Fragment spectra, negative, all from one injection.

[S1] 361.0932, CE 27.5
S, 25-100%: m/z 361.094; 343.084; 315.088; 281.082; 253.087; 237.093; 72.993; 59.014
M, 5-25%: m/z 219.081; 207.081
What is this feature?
The ion is C18H17O8-. Confidence 1.00.
Assigned peaks: 59.014 C2H3O2-; 72.993 C2HO3-; 207.081 C15H11O-; 237.093 C16H13O2-; 253.087 C16H13O3-; 281.082 C17H13O4- (loss of CH4O4); 315.088 C17H15O6- (loss of CH2O2); 343.084 C18H15O7- (loss of H2O); 361.094 precursor

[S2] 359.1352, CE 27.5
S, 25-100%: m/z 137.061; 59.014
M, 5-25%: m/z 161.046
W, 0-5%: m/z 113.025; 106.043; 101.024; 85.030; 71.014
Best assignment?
The ion is C16H23O9-. Likely class: Organooxygen compounds. Confidence 1.00.
Assigned peaks: 59.014 C2H3O2-; 71.014 C3H3O2-; 137.061 C8H9O2-; 161.046 C6H9O5-

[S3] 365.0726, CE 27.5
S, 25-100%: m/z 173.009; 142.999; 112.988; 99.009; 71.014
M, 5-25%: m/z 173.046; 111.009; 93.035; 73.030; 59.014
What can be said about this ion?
C13H17O12-; most likely C13H18O12 as [M-H]-. No structure assigned. Confidence 0.99.
Assigned peaks: 59.014 C2H3O2-; 71.014 C3H3O2-; 73.030 C3H5O2-; 93.035 C6H5O-; 99.009 C4H3O3-; 111.009 C5H3O3-; 112.988 C4HO4-; 142.999 C5H3O5-; 173.009 C6H5O6-; 173.046 C7H9O5-

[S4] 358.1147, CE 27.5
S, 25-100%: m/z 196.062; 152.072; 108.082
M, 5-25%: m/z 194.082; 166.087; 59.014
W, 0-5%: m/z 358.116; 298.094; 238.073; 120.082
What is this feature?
C15H20NO9-; most likely C15H21NO9 as [M-H]-. No structure assigned. Confidence 0.98.
Assigned peaks: 59.014 C2H3O2-; 108.082 C7H10N-; 152.072 C8H10NO2-; 166.087 C9H12NO2-; 194.082 C10H12NO3-; 196.062 C9H10NO4-; 238.073 C11H12NO5-; 298.094 C13H16NO7- (loss of C2H4O2); 358.116 precursor

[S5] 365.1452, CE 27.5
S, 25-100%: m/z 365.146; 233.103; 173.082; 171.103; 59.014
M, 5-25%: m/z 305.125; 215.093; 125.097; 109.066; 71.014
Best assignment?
The ion is C15H25O10-. Confidence 1.00.
Assigned peaks: 59.014 C2H3O2-; 71.014 C3H3O2-; 109.066 C7H9O-; 125.097 C8H13O-; 171.103 C9H15O3-; 173.082 C8H13O4-; 215.093 C10H15O5-; 233.103 C10H17O6-; 305.125 C13H21O8- (loss of C2H4O2); 365.146 precursor

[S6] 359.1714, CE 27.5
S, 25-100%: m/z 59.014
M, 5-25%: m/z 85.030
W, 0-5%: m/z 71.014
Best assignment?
The ion is C17H27O8-. Confidence 0.96.
Assigned peaks: 59.014 C2H3O2-; 85.030 C4H5O2-

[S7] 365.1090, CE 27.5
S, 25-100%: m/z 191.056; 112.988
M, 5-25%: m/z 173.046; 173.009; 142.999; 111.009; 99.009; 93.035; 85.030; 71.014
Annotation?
C14H21O11-; most likely C14H22O11 as [M-H]-. No structure assigned. Likely class: Organooxygen compounds. Confidence 0.97.
Chance of each structure for C14H22O11 [M-H]-: O=C(OC(=O)C1(O)CC(O)C(O)C(O)C1)C1(O)CC(O)C(O)C(O)C1: 29%; O=C(O)C1(O)CC(O)C(O)C(OC(=O)C2(O)CC(O)C(O)C(O)C2)C1 (in silico): 8%; CC1OC(C(=O)O)C(O)C(O)C1OC1CC(C(=O)O)C(O)C(O)C1O: 6%; COC1C(C=O)OC(OC2C(C(=O)O)OC(C)C(O)C2O)C(O)C1O: 4%; something else: 53%
Assigned peaks: 71.014 C3H3O2-; 85.030 C4H5O2-; 93.035 C6H5O-; 99.009 C4H3O3-; 111.009 C5H3O3-; 112.988 C4HO4-; 142.999 C5H3O5-; 173.009 C6H5O6-; 173.046 C7H9O5-; 191.056 C7H11O6-

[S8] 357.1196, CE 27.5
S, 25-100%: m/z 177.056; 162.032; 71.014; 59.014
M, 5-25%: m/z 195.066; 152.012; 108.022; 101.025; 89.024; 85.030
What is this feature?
C16H21O9-; most likely C16H22O9 as [M-H]-. No structure assigned. Confidence 0.98.
Assigned peaks: 59.014 C2H3O2-; 71.014 C3H3O2-; 85.030 C4H5O2-; 89.024 C3H5O3-; 101.025 C4H5O3-; 108.022 C6H4O2-•; 162.032 C9H6O3-•; 177.056 C10H9O3-; 195.066 C10H11O4-

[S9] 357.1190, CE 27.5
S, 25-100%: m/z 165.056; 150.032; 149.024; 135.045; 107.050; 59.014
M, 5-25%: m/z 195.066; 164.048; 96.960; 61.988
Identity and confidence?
The ion is C16H21O9-. Confidence 0.99.
Assigned peaks: 59.014 C2H3O2-; 107.050 C7H7O-; 135.045 C8H7O2-; 149.024 C8H5O3-; 150.032 C8H6O3-•; 164.048 C9H8O3-•; 165.056 C9H9O3-; 195.066 C10H11O4-

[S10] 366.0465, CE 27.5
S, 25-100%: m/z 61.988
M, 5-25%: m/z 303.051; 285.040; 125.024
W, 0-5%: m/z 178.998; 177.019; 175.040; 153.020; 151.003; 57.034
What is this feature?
Best ion formula, uncertain: C15H12NO10-. Confidence 0.83.
Assigned peaks: 125.024 C6H5O3-; 153.020 C7H5O4-; 175.040 C10H7O3-; 177.019 C9H5O4-

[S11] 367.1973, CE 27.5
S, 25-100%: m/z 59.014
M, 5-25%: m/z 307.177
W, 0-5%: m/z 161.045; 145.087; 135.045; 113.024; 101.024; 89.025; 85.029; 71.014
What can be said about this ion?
The ion is C16H31O9-. Confidence 0.99.
Assigned peaks: 59.014 C2H3O2-; 71.014 C3H3O2-; 101.024 C4H5O3-; 307.177 C14H27O7- (loss of C2H4O2)

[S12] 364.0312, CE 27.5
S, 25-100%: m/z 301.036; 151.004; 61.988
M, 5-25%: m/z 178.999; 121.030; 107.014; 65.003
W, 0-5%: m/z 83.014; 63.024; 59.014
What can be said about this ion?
The ion is best explained as C15H10NO10-.
Assigned peaks: 59.014 C2H3O2-; 65.003 C4HO-; 121.030 C7H5O2-

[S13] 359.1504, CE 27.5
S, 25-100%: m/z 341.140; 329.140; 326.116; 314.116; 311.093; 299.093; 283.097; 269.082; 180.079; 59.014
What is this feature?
The ion is C20H23O6-. Confidence 1.00.
Assigned peaks: 59.014 C2H3O2-; 180.079 C10H12O3-•; 269.082 C16H13O4- (loss of C4H10O2); 283.097 C17H15O4- (loss of C3H8O2); 299.093 C17H15O5- (loss of C3H8O); 311.093 C18H15O5- (loss of C2H8O); 314.116 C18H18O5-•; 326.116 C19H18O5-•; 329.140 C19H21O5- (loss of CH2O); 341.140 C20H21O5- (loss of H2O)

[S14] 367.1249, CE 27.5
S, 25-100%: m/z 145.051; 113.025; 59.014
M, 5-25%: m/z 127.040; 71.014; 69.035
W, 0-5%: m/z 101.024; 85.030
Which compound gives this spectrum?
The ion is C14H23O11-. Confidence 0.99.
Assigned peaks: 59.014 C2H3O2-; 69.035 C4H5O-; 71.014 C3H3O2-; 85.030 C4H5O2-; 113.025 C5H5O3-; 127.040 C6H7O3-; 145.051 C6H9O4-

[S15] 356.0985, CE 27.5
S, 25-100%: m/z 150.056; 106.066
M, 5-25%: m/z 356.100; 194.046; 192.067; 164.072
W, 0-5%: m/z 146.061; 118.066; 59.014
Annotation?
C15H18NO9-; most likely C15H19NO9 as [M-H]-. No structure assigned. Confidence 0.98.
Assigned peaks: 106.066 C7H8N-; 150.056 C8H8NO2-; 164.072 C9H10NO2-; 192.067 C10H10NO3-; 194.046 C9H8NO4-; 356.100 precursor

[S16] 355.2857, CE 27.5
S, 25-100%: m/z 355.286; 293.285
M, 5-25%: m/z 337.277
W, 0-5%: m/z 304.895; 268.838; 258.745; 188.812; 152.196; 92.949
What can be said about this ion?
C21H39O4-; most likely C21H40O4 as [M-H]-. No structure assigned. Confidence 0.95.
Chance of each structure for C21H40O4 [M-H]-: Japanic acid, O=C(O)CCCCCCCCCCCCCCCCCCCC(=O)O: 46%; something else: 54%
Assigned peaks: 293.285 C20H37O- (loss of CH2O3); 355.286 precursor

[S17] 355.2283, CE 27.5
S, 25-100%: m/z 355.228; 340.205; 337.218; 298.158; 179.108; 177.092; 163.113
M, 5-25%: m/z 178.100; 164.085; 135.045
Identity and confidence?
C23H31O3-; most likely C23H32O3 as [M-H]-. No structure assigned. Confidence 0.99.
Assigned peaks: 135.045 C8H7O2-; 163.113 C11H15O-; 164.085 C10H12O2-•; 177.092 C11H13O2-; 178.100 C11H14O2-•; 179.108 C11H15O2-; 298.158 C19H22O3-•; 337.218 C23H29O2- (loss of H2O); 340.205 C22H28O3-•; 355.228 precursor

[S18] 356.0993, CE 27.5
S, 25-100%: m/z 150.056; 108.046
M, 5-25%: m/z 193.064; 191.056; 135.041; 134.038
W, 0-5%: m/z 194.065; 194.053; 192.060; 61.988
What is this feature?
C15H18NO9-; most likely C15H19NO9 as [M-H]-. No structure assigned. Confidence 0.97.
Assigned peaks: 108.046 C6H6NO-; 134.038 C8H6O2-•; 150.056 C8H8NO2-; 191.056 C7H11O6-

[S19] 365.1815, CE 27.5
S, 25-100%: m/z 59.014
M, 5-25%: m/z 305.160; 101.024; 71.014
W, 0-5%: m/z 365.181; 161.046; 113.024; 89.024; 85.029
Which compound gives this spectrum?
The ion is C16H29O9-. Likely class: Fatty Acyls. Confidence 1.00.
Assigned peaks: 59.014 C2H3O2-; 71.014 C3H3O2-; 101.024 C4H5O3-; 161.046 C6H9O5-; 305.160 C14H25O7- (loss of C2H4O2); 365.181 precursor

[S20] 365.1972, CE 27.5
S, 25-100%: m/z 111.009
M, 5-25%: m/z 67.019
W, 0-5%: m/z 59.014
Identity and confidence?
The ion is C20H29O6-. Confidence 0.95.
Assigned peaks: 67.019 C4H3O-; 111.009 C5H3O3-

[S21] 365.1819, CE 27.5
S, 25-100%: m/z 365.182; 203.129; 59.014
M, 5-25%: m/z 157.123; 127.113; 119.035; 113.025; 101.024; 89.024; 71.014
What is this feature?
The ion is C16H29O9-. Confidence 1.00.
Assigned peaks: 59.014 C2H3O2-; 71.014 C3H3O2-; 89.024 C3H5O3-; 101.024 C4H5O3-; 113.025 C5H5O3-; 119.035 C4H7O4-; 127.113 C8H15O-; 157.123 C9H17O2-; 203.129 C10H19O4-; 365.182 precursor

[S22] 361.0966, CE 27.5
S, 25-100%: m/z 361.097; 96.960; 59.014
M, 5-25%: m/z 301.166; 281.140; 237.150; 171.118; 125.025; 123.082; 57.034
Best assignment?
C15H21O8S-; most likely C15H22O8S as [M-H]-. No structure assigned. Confidence 0.96.
Assigned peaks: 57.034 C3H5O-; 59.014 C2H3O2-; 96.960 HO4S-; 123.082 C8H11O-; 125.025 C6H5O3-; 171.118 C13H15-; 237.150 C14H21O3-; 281.140 C15H21O5- (loss of SO3); 361.097 precursor

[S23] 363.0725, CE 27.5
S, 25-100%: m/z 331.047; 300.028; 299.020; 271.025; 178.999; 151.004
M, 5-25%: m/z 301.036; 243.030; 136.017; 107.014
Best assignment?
C17H15O9-; most likely C17H16O9 as [M-H]-. No structure assigned. Confidence 0.95.
Chance of each structure for C17H16O9 [M-H]-: COC1(O)C(=O)c2c(O)cc(O)cc2OC1(OC)c1ccc(O)c(O)c1: 41%; COC1(O)C=CC(c2oc3cc(O)cc(O)c3c(=O)c2O)=CC1(O)OC: 3%; CCOC1(c2ccc(O)c(O)c2)Oc2cc(O)cc(O)c2C(=O)C1(O)O: 3%; something else: 53%
Assigned peaks: 136.017 C7H4O3-•; 243.030 C13H7O5-; 300.028 C15H8O7-•; 301.036 C15H9O7- (loss of C2H6O2); 331.047 C16H11O8- (loss of CH4O)

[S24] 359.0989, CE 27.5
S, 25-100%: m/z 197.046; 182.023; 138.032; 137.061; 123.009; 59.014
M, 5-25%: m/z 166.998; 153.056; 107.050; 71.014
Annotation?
C15H19O10-; most likely C15H20O10 as [M-H]-. No structure assigned. Confidence 0.93.
Assigned peaks: 59.014 C2H3O2-; 71.014 C3H3O2-; 107.050 C7H7O-; 137.061 C8H9O2-; 138.032 C7H6O3-•; 153.056 C8H9O3-; 182.023 C8H6O5-•; 197.046 C9H9O5-

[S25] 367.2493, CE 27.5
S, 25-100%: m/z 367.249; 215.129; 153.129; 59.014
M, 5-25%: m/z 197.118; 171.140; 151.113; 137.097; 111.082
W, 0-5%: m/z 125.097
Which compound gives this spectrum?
Best ion formula, uncertain: C21H35O5-. Confidence 0.87.
Assigned peaks: 59.014 C2H3O2-; 111.082 C7H11O-; 125.097 C8H13O-; 137.097 C9H13O-; 151.113 C10H15O-; 153.129 C10H17O-; 171.140 C10H19O2-; 197.118 C11H17O3-; 215.129 C11H19O4-; 367.249 precursor

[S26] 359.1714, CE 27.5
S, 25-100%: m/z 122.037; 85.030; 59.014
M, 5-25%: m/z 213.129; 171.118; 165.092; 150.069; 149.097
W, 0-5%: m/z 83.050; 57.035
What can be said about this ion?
C17H27O8-; most likely C17H28O8 as [M-H]-. No structure assigned. Confidence 0.70.
Assigned peaks: 59.014 C2H3O2-; 83.050 C5H7O-; 85.030 C4H5O2-; 122.037 C7H6O2-•; 149.097 C10H13O-; 165.092 C10H13O2-; 171.118 C13H15-; 213.129 C15H17O-

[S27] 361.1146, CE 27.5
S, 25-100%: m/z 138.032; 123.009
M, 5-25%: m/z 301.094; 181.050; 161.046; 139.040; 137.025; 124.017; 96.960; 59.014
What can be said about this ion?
C15H21O10-; most likely C13H18O8 as [M+CH3COO]-. No structure assigned. Confidence 0.99.
Assigned peaks: 59.014 C2H3O2-; 137.025 C7H5O3-; 138.032 C7H6O3-•; 139.040 C7H7O3-; 161.046 C6H9O5-; 181.050 C9H9O4-; 301.094 C13H17O8- (loss of C2H4O2)

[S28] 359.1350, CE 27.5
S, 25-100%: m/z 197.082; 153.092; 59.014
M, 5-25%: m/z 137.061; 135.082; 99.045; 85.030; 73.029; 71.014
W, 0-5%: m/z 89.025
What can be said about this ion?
C16H23O9-; most likely C16H24O9 as [M-H]-. No structure assigned. Confidence 0.96.
Assigned peaks: 59.014 C2H3O2-; 71.014 C3H3O2-; 73.029 C3H5O2-; 85.030 C4H5O2-; 89.025 C3H5O3-; 99.045 C5H7O2-; 135.082 C9H11O-; 137.061 C8H9O2-; 153.092 C9H13O2-; 197.082 C10H13O4-

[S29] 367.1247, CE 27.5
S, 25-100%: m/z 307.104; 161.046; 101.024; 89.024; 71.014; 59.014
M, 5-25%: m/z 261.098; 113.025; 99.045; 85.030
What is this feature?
Level 3: related to the [M+CH3COO]- ion of Trehalose, OCC1OC(OC2OC(CO)C(O)C(O)C2O)C(O)C(O)C1O, with -H2O2 (-34.0055 Da). Formula C12H20O9, [M+CH3COO]-. Likely change: H2O2 fewer. The link is tentative.
Assigned peaks: 59.014 C2H3O2-; 71.014 C3H3O2-; 85.030 C4H5O2-; 89.024 C3H5O3-; 101.024 C4H5O3-; 113.025 C5H5O3-; 161.046 C6H9O5-; 307.104 C12H19O9- (loss of C2H4O2)

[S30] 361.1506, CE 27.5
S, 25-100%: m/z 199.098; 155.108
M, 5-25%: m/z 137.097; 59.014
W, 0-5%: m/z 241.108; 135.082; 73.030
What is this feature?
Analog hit: Deoxyloganic acid (Not validated) | CC1CCC2C(C(=O)O)=COC(OC3OC(CO)C(O)C(O)C3O)C12 | [M-H]- | delta +2.0157 | +H2. So [M-H]- of C16H26O9. Treat the relationship as a lead only.
Assigned peaks: 59.014 C2H3O2-; 73.030 C3H5O2-; 135.082 C9H11O-; 137.097 C9H13O-; 155.108 C9H15O2-; 199.098 C10H15O4-

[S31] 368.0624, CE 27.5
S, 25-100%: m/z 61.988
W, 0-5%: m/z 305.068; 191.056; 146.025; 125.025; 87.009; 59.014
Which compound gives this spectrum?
Precursor ion composition C15H14NO10-; no structure assigned.
Assigned peaks: 125.025 C6H5O3-

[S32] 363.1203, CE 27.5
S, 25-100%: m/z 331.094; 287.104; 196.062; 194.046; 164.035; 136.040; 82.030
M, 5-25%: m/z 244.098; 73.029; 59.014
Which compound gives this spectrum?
C17H19N2O7-; most likely C17H20N2O7 as [M-H]-. No structure assigned. Confidence 0.93.
Assigned peaks: 59.014 C2H3O2-; 73.029 C3H5O2-; 82.030 C4H4NO-; 136.040 C7H6NO2-; 164.035 C8H6NO3-; 194.046 C9H8NO4-; 196.062 C9H10NO4-; 244.098 C14H14NO3-; 287.104 C15H15N2O4- (loss of C2H4O3); 331.094 C16H15N2O6- (loss of CH4O)

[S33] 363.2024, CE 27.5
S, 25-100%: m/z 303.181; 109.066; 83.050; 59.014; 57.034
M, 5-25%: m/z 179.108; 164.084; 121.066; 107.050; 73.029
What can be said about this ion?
The ion is C17H31O8-. Confidence 0.99.
Assigned peaks: 57.034 C3H5O-; 59.014 C2H3O2-; 73.029 C3H5O2-; 83.050 C5H7O-; 107.050 C7H7O-; 109.066 C7H9O-; 121.066 C8H9O-; 164.084 C10H12O2-•; 179.108 C11H15O2-; 303.181 C15H27O6- (loss of C2H4O2)

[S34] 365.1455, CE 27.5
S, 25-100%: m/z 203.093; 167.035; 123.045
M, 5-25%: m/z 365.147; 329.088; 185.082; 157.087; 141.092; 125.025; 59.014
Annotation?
Best ion formula, uncertain: C15H25O10-. Confidence 0.76.
Assigned peaks: 59.014 C2H3O2-; 123.045 C7H7O2-; 125.025 C6H5O3-; 141.092 C8H13O2-; 157.087 C8H13O3-; 167.035 C8H7O4-; 185.082 C9H13O4-; 203.093 C9H15O5-; 365.147 precursor

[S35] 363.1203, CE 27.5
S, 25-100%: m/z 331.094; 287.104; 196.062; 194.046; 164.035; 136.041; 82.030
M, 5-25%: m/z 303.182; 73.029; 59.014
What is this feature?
C17H19N2O7-; most likely C17H20N2O7 as [M-H]-. No structure assigned. Confidence 0.92.
Assigned peaks: 59.014 C2H3O2-; 73.029 C3H5O2-; 82.030 C4H4NO-; 136.041 C7H6NO2-; 164.035 C8H6NO3-; 194.046 C9H8NO4-; 196.062 C9H10NO4-; 287.104 C15H15N2O4- (loss of C2H4O3); 331.094 C16H15N2O6- (loss of CH4O)

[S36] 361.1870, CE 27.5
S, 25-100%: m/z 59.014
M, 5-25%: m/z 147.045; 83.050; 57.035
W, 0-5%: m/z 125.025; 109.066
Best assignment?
Best ion formula, uncertain: C17H29O8-. Confidence 0.71.
Assigned peaks: 57.035 C3H5O-; 59.014 C2H3O2-; 83.050 C5H7O-; 147.045 C9H7O2-

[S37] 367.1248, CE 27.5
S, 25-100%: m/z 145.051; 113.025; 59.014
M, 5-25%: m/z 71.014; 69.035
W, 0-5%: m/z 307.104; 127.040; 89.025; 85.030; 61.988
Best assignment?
The ion is C14H23O11-. Confidence 0.99.
Assigned peaks: 59.014 C2H3O2-; 69.035 C4H5O-; 71.014 C3H3O2-; 113.025 C5H5O3-; 127.040 C6H7O3-; 145.051 C6H9O4-

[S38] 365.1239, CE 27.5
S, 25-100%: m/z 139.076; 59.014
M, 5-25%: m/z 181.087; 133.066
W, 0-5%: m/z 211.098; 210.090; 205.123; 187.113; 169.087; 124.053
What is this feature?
C18H21O8-; most likely C18H22O8 as [M-H]-. No structure assigned. Confidence 0.98.
Assigned peaks: 59.014 C2H3O2-; 133.066 C9H9O-; 139.076 C8H11O2-; 169.087 C9H13O3-; 181.087 C10H13O3-; 211.098 C11H15O4-

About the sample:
Source given for the study: Illicium henryi
MS platform: Q Exactive
Project: Reference metabolome of Illicium henryi, several tissues, redundant spectra removed
